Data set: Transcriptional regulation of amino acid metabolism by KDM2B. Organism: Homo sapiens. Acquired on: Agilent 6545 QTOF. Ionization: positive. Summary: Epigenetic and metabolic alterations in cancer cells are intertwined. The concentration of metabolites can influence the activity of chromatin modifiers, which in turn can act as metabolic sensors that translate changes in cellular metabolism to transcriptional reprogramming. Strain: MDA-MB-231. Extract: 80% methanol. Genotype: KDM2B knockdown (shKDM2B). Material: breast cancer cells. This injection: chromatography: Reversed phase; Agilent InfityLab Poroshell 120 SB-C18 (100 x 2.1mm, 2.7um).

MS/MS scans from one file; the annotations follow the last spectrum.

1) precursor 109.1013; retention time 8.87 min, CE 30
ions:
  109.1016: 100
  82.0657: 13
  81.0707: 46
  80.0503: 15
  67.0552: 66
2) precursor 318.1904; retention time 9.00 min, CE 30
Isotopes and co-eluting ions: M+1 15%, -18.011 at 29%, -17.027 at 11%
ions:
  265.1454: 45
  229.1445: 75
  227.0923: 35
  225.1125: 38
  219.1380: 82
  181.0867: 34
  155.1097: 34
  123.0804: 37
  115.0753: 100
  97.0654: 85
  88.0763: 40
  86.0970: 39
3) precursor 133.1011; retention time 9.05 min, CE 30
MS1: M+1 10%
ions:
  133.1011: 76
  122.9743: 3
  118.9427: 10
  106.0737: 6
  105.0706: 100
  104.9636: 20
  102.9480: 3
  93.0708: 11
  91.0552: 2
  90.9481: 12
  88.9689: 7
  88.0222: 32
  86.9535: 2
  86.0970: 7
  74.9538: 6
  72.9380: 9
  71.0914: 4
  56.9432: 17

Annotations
1 (109.1013): The ion is C8H13+. (p = 1.00).
Peaks:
109.1016 C8H13+ (precursor)
81.0707 C6H9+ (loss of C2H4)
67.0552 C5H7+ (loss of C3H6)
2 (318.1904): Tentative composition C15H28NO6+. (p = 0.86).
Peaks:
229.1445 C12H21O4+ (loss of C3H7NO2)
225.1125 C12H17O4+ (loss of C3H11NO2)
219.1380 C14H19O2+ (loss of CH9NO4)
123.0804 C8H11O+
115.0753 C6H11O2+
97.0654 C6H9O+
88.0763 C4H10NO+
86.0970 C5H12N+
3 (133.1011): The ion is C10H13+.
Peaks:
133.1011 C10H13+ (precursor)
105.0706 C8H9+ (loss of C2H4)
93.0708 C7H9+ (loss of C3H4)
